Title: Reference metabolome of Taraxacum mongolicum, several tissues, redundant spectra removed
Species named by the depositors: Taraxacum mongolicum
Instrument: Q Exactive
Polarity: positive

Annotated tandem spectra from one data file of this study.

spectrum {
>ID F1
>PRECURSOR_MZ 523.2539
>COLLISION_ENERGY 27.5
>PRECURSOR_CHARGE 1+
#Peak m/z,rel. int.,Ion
275.201,100,C18H27O2+
257.190,66,C18H25O+
239.179,26,C18H23+
199.148,30,C15H19+
173.133,58,C13H17+
159.117,42,C12H15+
157.101,44,C12H13+
145.101,38,C11H13+
135.080,45,C9H11O+
133.101,37,C10H13+
131.086,41,C10H11+
121.101,46,C9H13+
119.086,53,C9H11+
107.086,32,C8H11+
105.070,31,C8H9+
95.086,29,C7H11+
93.070,27,C7H9+
85.029,25,C4H5O2+
}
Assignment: Ion formula C27H39O10+; adduct and structure open. Confidence 0.91.

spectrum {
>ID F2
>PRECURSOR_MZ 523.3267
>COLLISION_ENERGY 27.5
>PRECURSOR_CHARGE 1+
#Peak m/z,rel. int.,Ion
149.133,21,C11H17+
137.132,23,C10H17+
135.117,21,C10H15+
123.117,36,C9H15+
121.101,26,C9H13+
119.086,24,C9H11+
109.102,53,C8H13+
107.086,41,C8H11+
105.070,27,C8H9+
95.086,100,C7H11+
93.070,35,C7H9+
85.029,26,C4H5O2+
81.071,89,C6H9+
79.055,22,C6H7+
69.071,37,C5H9+
69.034,37,C4H5O+
67.055,40,C5H7+
55.055,24,C4H7+
}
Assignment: Ion formula C29H47O8+; adduct and structure open. Confidence 0.99.

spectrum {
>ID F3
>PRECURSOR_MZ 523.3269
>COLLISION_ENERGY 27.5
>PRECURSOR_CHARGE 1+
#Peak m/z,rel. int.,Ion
401.304,31,
123.117,35,C9H15+
121.101,37,C9H13+
119.086,31,C9H11+
109.102,42,C8H13+
107.086,50,C8H11+
105.070,36,C8H9+
97.065,28,C6H9O+
95.086,81,C7H11+
93.071,38,C7H9+
85.029,50,C4H5O2+
81.071,100,C6H9+
81.034,33,C5H5O+
79.055,28,C6H7+
69.071,54,C5H9+
69.034,40,C4H5O+
67.055,33,C5H7+
55.055,29,C4H7+
}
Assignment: Ion formula C29H47O8+; adduct and structure open. Confidence 0.99.

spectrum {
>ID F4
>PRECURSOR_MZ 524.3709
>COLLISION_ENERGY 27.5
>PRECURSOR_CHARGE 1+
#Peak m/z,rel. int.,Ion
524.371,31,C26H55NO7P+ precursor
506.361,9,C26H53NO6P+
341.306,1,
184.073,99,C5H15NO4P+
125.000,27,C2H6O4P+
104.107,100,C5H14NO+
98.984,4,H4O4P+
95.086,2,
86.097,51,C5H12N+
85.102,1,
81.070,1,
71.086,2,
71.074,7,
67.055,2,
60.082,16,C3H10N+
58.066,2,
57.071,2,
56.050,1,
}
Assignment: Fragments are those of a lysophosphatidylcholine. Mass fits LPC 18:0, C26H54NO7P, as [M+H]+.

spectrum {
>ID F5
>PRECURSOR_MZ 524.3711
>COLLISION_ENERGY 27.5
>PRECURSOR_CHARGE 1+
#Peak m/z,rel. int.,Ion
524.371,2,C26H55NO7P+ precursor
506.359,1,
184.073,100,C5H15NO4P+
125.000,20,C2H6O4P+
104.107,3,
98.985,3,
86.097,31,C5H12N+
71.074,3,
60.082,7,C3H10N+
}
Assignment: lysophosphatidylcholine; LPC 18:0; C26H54NO7P; [M+H]+. Branching and the place of the chain on the backbone are not determined.

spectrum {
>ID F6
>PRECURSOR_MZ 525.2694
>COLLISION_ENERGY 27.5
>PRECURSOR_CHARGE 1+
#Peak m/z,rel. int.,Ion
259.206,100,C18H27O+
165.127,18,C11H17O+
147.117,33,C11H15+
133.101,18,C10H13+
127.039,27,C6H7O3+
125.096,16,C8H13O+
121.101,29,C9H13+
119.086,27,C9H11+
109.029,21,C6H5O2+
105.070,23,C8H9+
99.081,71,C6H11O+
95.086,21,C7H11+
85.065,66,C5H9O+
85.029,32,C4H5O2+
81.071,21,C6H9+
81.034,23,C5H5O+
69.034,32,C4H5O+
67.055,19,C5H7+
}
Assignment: Ion formula C27H41O10+; adduct and structure open. Confidence 0.96.

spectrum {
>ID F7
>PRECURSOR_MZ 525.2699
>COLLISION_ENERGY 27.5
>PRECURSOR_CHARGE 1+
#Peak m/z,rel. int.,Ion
439.198,26,C22H31O9+
259.206,100,C18H27O+
147.117,42,C11H15+
133.101,21,C10H13+
127.039,33,C6H7O3+
121.102,38,C9H13+
119.086,35,C9H11+
109.029,23,C6H5O2+
107.050,18,C7H7O+
105.070,25,C8H9+
99.081,85,C6H11O+
95.086,40,C7H11+
85.065,67,C5H9O+
85.029,40,C4H5O2+
81.071,22,C6H9+
81.034,26,C5H5O+
69.034,44,C4H5O+
67.055,30,C5H7+
}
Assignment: Ion formula C27H41O10+; adduct and structure open. Confidence 0.96.

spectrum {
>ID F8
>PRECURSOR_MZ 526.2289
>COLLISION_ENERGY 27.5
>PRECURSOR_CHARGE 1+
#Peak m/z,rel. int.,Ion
317.138,100,C18H21O5+
299.128,21,C18H19O4+
273.113,9,C16H17O4+
271.096,17,C16H15O4+
253.086,6,C16H13O3+
221.060,5,C15H9O2+
175.076,20,C11H11O2+
163.075,5,C10H11O2+
157.065,6,C11H9O+
151.075,33,C9H11O2+
149.060,12,C9H9O2+
147.044,5,C9H7O2+
137.060,57,C8H9O2+
129.070,7,C10H9+
123.044,5,C7H7O2+
91.055,8,C7H7+
85.029,8,C4H5O2+
70.066,7,
}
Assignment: Ion formula C25H36NO11+; adduct and structure open. Confidence 1.00.

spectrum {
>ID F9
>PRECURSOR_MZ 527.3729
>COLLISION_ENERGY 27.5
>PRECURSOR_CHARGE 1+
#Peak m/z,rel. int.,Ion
527.373,100,C33H51O5+ precursor
193.122,23,C12H17O2+
133.101,41,C10H13+
131.086,25,C10H11+
121.101,25,C9H13+
119.086,31,C9H11+
107.086,25,C8H11+
105.070,52,C8H9+
95.086,45,C7H11+
95.050,23,C6H7O+
93.070,72,C7H9+
91.055,87,C7H7+
83.050,26,C5H7O+
81.071,75,C6H9+
79.055,86,C6H7+
69.071,22,C5H9+
67.055,76,C5H7+
55.055,26,C4H7+
}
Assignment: Ion formula C33H51O5+; adduct and structure open. Confidence 0.97.

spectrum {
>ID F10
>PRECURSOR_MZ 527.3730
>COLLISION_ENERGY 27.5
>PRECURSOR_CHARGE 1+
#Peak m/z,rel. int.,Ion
527.373,100,C33H51O5+ precursor
193.122,15,C12H17O2+
145.101,12,C11H13+
131.086,16,C10H11+
119.086,16,C9H11+
109.102,12,C8H13+
107.086,16,C8H11+
105.070,20,C8H9+
95.086,19,C7H11+
95.050,12,C6H7O+
93.070,24,C7H9+
91.055,23,C7H7+
83.086,13,C6H11+
81.071,30,C6H9+
81.034,27,C5H5O+
79.055,29,C6H7+
67.055,38,C5H7+
55.055,19,C4H7+
}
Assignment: Ion formula C33H51O5+; adduct and structure open. Confidence 0.97.

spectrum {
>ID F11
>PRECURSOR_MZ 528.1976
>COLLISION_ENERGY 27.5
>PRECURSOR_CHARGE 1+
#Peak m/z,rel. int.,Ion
510.187,21,C26H28N3O8+
496.171,74,
482.193,31,C25H28N3O7+
454.197,47,C24H28N3O6+
452.182,72,C24H26N3O6+
450.166,28,C24H24N3O6+
351.134,29,
329.113,21,C17H17N2O5+
329.076,30,
301.081,28,
287.102,46,
285.087,45,C15H13N2O4+
283.071,32,C15H11N2O4+
273.087,33,C14H13N2O4+
257.092,100,C14H13N2O3+
192.102,36,C11H14NO2+
126.091,33,C7H12NO+
124.076,48,C7H10NO+
}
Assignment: C26H30N3O9+; most likely C26H29N3O9 as [M+H]+. No structure assigned. Confidence 0.92.

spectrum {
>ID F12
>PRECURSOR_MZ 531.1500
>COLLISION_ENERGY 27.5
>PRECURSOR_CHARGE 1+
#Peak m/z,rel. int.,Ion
400.110,2,
399.107,100,C21H19O8+
381.098,2,
371.112,2,
355.082,3,
343.044,1,
339.050,3,
327.050,10,C17H11O7+
326.042,5,
325.034,2,
313.034,2,
311.055,2,
302.042,8,
297.040,2,
203.070,2,
153.018,26,C7H5O4+
139.039,1,
73.029,9,C3H5O2+
}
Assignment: C26H27O12+; most likely C26H26O12 as [M+H]+. No structure assigned. Confidence 0.91.

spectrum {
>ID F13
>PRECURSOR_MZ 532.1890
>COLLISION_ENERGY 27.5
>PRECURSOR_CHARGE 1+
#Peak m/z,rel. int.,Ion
532.189,2,C20H30N5O12+ precursor
400.146,13,
268.104,32,
187.060,3,
157.050,2,
145.050,2,
136.062,100,C5H6N5+
133.050,6,C5H9O4+
127.039,2,
115.039,5,C5H7O3+
99.045,2,
97.029,15,C5H5O2+
85.029,6,C4H5O2+
73.029,4,
71.014,2,
69.034,14,C4H5O+
57.034,4,C3H5O+
55.019,3,
}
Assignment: C20H30N5O12+; most likely C20H29N5O12 as [M+H]+. No structure assigned. Confidence 0.97.
Ranked candidates for C20H29N5O12 [M+H]+: Nc1ncnc2c1ncn2C1OC(COC2OC(COC3OC(CO)C(O)C3O)C(O)C2O)C(O)C1O: 9%; Nc1ncnc2c1ncn2C1OC(COC2OC(CO)C(O)C2OC2OC(CO)C(O)C2O)C(O)C1O (in silico): 5%; not listed: 86%

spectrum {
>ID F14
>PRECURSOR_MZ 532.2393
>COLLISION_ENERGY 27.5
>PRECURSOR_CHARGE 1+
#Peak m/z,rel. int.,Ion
249.149,25,C15H21O3+
231.138,93,C15H19O2+
213.127,100,C15H17O+
195.117,25,C15H15+
193.086,15,C11H13O3+
191.107,11,C12H15O2+
185.133,17,C14H17+
180.093,11,C14H12+•
175.076,47,C11H11O2+
170.109,11,C13H14+•
147.081,15,C10H11O+
145.101,15,C11H13+
133.102,11,C10H13+
119.086,22,C9H11+
109.065,36,C7H9O+
95.050,11,C6H7O+
85.029,14,C4H5O2+
69.034,33,C4H5O+
}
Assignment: C24H38NO12+; most likely C24H34O12 as [M+NH4]+. No structure assigned. Confidence 0.98.

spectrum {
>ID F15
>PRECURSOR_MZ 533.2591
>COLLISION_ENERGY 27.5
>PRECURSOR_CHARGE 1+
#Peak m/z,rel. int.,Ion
533.259,23,C25H41O12+ precursor
371.206,9,C19H31O7+
209.154,15,C13H21O2+
193.159,14,C13H21O+
191.143,91,C13H19O+
165.127,20,C11H17O+
145.049,39,C6H9O4+
135.080,28,C9H11O+
127.039,28,C6H7O3+
123.081,19,C8H11O+
109.029,10,C6H5O2+
97.029,36,C5H5O2+
85.029,100,C4H5O2+
81.034,13,C5H5O+
69.071,9,C5H9+
69.034,30,C4H5O+
61.029,11,C2H5O2+
57.034,7,C3H5O+
}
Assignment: Ion formula C25H41O12+; adduct and structure open. Confidence 0.98.

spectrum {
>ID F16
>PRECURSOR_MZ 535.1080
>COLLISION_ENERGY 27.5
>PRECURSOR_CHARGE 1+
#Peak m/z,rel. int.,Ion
535.108,4,C24H23O14+ precursor
287.055,100,C15H11O6+
153.018,5,C7H5O4+
135.044,2,
}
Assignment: Ion formula C24H23O14+; adduct and structure open. Confidence 1.00.

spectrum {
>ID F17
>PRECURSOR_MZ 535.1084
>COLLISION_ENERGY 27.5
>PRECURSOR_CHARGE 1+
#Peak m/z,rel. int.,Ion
535.108,2,C24H23O14+ precursor
449.109,1,
287.055,100,C15H11O6+
153.018,4,C7H5O4+
135.044,1,
}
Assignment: Ion formula C24H23O14+; adduct and structure open. Confidence 1.00.

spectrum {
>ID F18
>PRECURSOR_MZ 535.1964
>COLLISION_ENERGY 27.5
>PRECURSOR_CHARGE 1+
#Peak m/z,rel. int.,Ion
337.107,68,C20H17O5+
325.107,98,C19H17O5+
309.111,35,
301.107,37,C17H17O5+
277.086,30,C18H13O3+
265.086,33,C17H13O3+
199.076,39,C13H11O2+
187.075,86,C12H11O2+
175.075,60,C11H11O2+
162.068,41,C10H10O2+•
161.060,57,C10H9O2+
159.081,29,C11H11O+
150.068,32,C9H10O2+•
147.044,35,C9H7O2+
137.060,100,C8H9O2+
131.049,30,C9H7O+
105.070,29,C8H9+
91.055,29,C7H7+
}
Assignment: Ion formula C30H31O9+; adduct and structure open. Confidence 0.96.

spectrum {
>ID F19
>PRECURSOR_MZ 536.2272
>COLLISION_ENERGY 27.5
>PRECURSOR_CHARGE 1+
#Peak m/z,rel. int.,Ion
308.091,90,C10H18N3O6S+
233.059,26,C8H13N2O4S+
211.133,38,C12H19O3+
193.122,18,C12H17O2+
179.049,100,C5H11N2O3S+
177.033,12,C5H9N2O3S+
162.022,50,C5H8NO3S+
144.011,14,C5H6NO2S+
142.032,10,C6H8NOS+
130.050,18,C5H8NO3+
116.017,22,C4H6NOS+
95.050,9,C6H7O+
84.045,25,C4H6NO+
83.086,10,C6H11+
81.070,9,C6H9+
81.034,25,C5H5O+
76.022,97,C2H6NS+
58.996,17,C2H3S+
}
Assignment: C22H38N3O10S+; most likely C22H37N3O10S as [M+H]+. No structure assigned. Confidence 0.98.

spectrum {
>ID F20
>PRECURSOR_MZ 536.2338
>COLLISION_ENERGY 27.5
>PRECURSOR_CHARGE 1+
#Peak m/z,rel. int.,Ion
253.144,90,C14H21O4+
235.133,100,C14H19O3+
217.123,52,C14H17O2+
199.112,14,C14H15O+
193.123,14,C12H17O2+
189.128,15,C13H17O+
147.117,28,C11H15+
139.075,13,C8H11O2+
127.039,16,C6H7O3+
121.065,31,C8H9O+
109.065,15,C7H9O+
107.086,17,C8H11+
105.070,17,C8H9+
95.086,21,C7H11+
93.070,32,C7H9+
85.029,21,C4H5O2+
81.071,25,C6H9+
70.066,21,
}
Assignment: Ion formula C23H38NO13+; adduct and structure open. Confidence 1.00.

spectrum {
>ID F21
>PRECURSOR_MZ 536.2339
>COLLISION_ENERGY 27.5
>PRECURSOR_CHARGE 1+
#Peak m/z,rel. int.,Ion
288.058,16,
253.144,100,C14H21O4+
235.133,21,C14H19O3+
229.143,44,C12H21O4+
217.123,12,C14H17O2+
193.123,15,C12H17O2+
183.138,13,C11H19O2+
165.127,54,C11H17O+
147.117,56,C11H15+
127.039,17,C6H7O3+
123.117,13,C9H15+
109.029,13,C6H5O2+
107.086,14,C8H11+
105.070,16,C8H9+
93.070,15,C7H9+
85.029,30,C4H5O2+
81.071,18,C6H9+
81.034,15,C5H5O+
}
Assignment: C23H38NO13+; most likely C23H34O13 as [M+NH4]+. No structure assigned. Confidence 0.98.

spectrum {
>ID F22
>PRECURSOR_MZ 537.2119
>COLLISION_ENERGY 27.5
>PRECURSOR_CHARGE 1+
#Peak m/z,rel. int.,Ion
321.112,34,C20H17O4+
311.127,20,
309.112,31,C19H17O4+
293.117,12,
289.086,12,C19H13O3+
279.101,10,C18H15O3+
261.092,11,C18H13O2+
251.106,11,C17H15O2+
231.080,9,C17H11O+
219.081,15,C16H11O+
203.086,9,C16H11+
199.075,12,C13H11O2+
187.076,19,C12H11O2+
175.076,21,C11H11O2+
161.060,20,C10H9O2+
147.044,9,C9H7O2+
137.060,100,C8H9O2+
105.070,9,C8H9+
}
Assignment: Ion formula C30H33O9+; adduct and structure open. Confidence 0.96.
Ranked candidates: COc1cc(C(O)C(CO)Oc2ccc(C3Oc4c(OC)cc(C=CCO)cc4C3CO)cc2OC)ccc1O as [M+H-H2O]+: 16%; COc1cc(C2Oc3c(OC)cc(C4Oc5c(OC)cc(C=CCO)cc5C4CO)cc3C2CO)ccc1O as [M+H]+: 6%; not listed: 78%

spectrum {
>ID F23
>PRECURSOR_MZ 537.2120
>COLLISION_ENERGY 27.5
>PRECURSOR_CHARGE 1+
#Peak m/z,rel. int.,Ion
321.112,41,C20H17O4+
311.128,16,C19H19O4+
309.112,47,C19H17O4+
293.116,11,
289.086,11,
261.092,12,C18H13O2+
251.108,11,C17H15O2+
219.081,17,C16H11O+
203.086,11,C16H11+
199.076,13,C13H11O2+
187.075,18,C12H11O2+
175.076,28,C11H11O2+
161.060,20,C10H9O2+
137.060,100,C8H9O2+
131.049,22,C9H7O+
105.070,12,C8H9+
103.055,11,C8H7+
91.055,11,C7H7+
}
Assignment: Ion formula C30H33O9+; adduct and structure open. Confidence 0.96.
Ranked candidates: COc1cc(C(O)C(CO)Oc2ccc(C3Oc4c(OC)cc(C=CCO)cc4C3CO)cc2OC)ccc1O as [M+H-H2O]+: 16%; COc1cc(C2Oc3c(OC)cc(C4Oc5c(OC)cc(C=CCO)cc5C4CO)cc3C2CO)ccc1O as [M+H]+: 6%; not listed: 78%

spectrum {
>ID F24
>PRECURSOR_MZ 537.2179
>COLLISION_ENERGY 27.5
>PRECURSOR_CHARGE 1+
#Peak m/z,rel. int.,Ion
253.143,100,C14H21O4+
235.133,86,C14H19O3+
217.122,59,C14H17O2+
211.133,27,C12H19O3+
199.111,21,C14H15O+
193.123,21,C12H17O2+
175.112,21,C12H15O+
169.122,17,C10H17O2+
147.117,36,C11H15+
121.065,57,C8H9O+
109.065,21,C7H9O+
107.086,17,C8H11+
105.070,26,C8H9+
97.065,21,C6H9O+
95.086,32,C7H11+
93.070,38,C7H9+
83.050,19,C5H7O+
81.071,29,C6H9+
}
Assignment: Ion formula probably C23H37O14+. Confidence 0.55.

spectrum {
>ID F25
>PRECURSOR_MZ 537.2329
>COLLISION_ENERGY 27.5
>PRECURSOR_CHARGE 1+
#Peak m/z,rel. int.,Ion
323.185,4,
179.143,4,C12H19O+
179.034,100,C9H7O4+
161.133,5,C12H17+
151.039,3,
133.029,8,C8H5O2+
127.039,3,
123.044,9,C7H7O2+
119.086,3,
105.070,3,
97.065,3,
95.086,7,C7H11+
93.070,3,
91.055,2,
81.071,6,C6H9+
81.034,4,
69.034,2,
67.055,4,
}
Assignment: C27H37O11+; most likely C27H36O11 as [M+H]+. No structure assigned. Likely class: Coumarins and derivatives. Confidence 0.97.

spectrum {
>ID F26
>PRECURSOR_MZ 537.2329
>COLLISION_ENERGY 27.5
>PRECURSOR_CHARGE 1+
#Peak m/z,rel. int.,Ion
323.185,3,
179.143,4,C12H19O+
179.034,100,C9H7O4+
161.133,5,C12H17+
151.039,3,
133.029,9,C8H5O2+
127.039,3,
123.044,9,C7H7O2+
119.086,3,
109.029,2,
105.070,2,
95.086,6,C7H11+
93.070,2,
91.055,2,
81.071,6,C6H9+
81.034,4,
79.055,2,
67.055,4,
}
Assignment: C27H37O11+; most likely C27H36O11 as [M+H]+. No structure assigned. Confidence 0.97.

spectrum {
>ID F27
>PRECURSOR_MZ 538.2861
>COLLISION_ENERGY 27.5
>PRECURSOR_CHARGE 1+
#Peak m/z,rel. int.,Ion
209.154,100,C13H21O2+
191.143,66,C13H19O+
173.133,48,C13H17+
149.132,25,C11H17+
133.101,58,C10H13+
133.050,33,C5H9O4+
121.101,35,C9H13+
115.039,35,C5H7O3+
109.101,32,C8H13+
109.065,37,C7H9O+
107.086,28,C8H11+
97.029,39,C5H5O2+
95.050,46,C6H7O+
93.070,25,C7H9+
87.045,25,C4H7O2+
85.029,32,C4H5O2+
83.050,41,C5H7O+
69.034,50,C4H5O+
}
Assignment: Ion formula C24H44NO12+; adduct and structure open. Confidence 1.00.

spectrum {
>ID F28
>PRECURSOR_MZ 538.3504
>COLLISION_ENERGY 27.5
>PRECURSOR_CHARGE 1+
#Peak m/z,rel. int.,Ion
538.351,35,C26H53NO8P+ precursor
520.340,9,C26H51NO7P+
258.111,1,
184.073,98,C5H15NO4P+
125.000,26,C2H6O4P+
104.107,100,C5H14NO+
98.985,3,
95.086,2,
86.097,48,C5H12N+
81.071,2,
79.055,1,
71.074,6,
70.066,1,
69.071,2,
67.055,2,
60.082,16,C3H10N+
58.066,1,
55.055,1,
}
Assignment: Lipid LPC 18:1;O (C26H52NO8P, [M+H]+); chains and positions are not fixed. Confidence 0.91.

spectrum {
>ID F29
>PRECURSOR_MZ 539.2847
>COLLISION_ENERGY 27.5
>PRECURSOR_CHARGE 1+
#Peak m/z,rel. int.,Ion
291.232,28,C19H31O2+
273.221,100,C19H29O+
255.211,54,C19H27+
245.227,78,C18H29+
149.133,58,C11H17+
135.117,33,C10H15+
127.039,38,C6H7O3+
121.101,46,C9H13+
119.086,37,C9H11+
109.101,28,C8H13+
107.086,54,C8H11+
105.070,43,C8H9+
105.019,42,C3H5O4+
95.086,67,C7H11+
93.071,37,C7H9+
85.029,66,C4H5O2+
81.071,56,C6H9+
69.034,31,C4H5O+
}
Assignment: Ion formula C28H43O10+; adduct and structure open. Confidence 0.97.
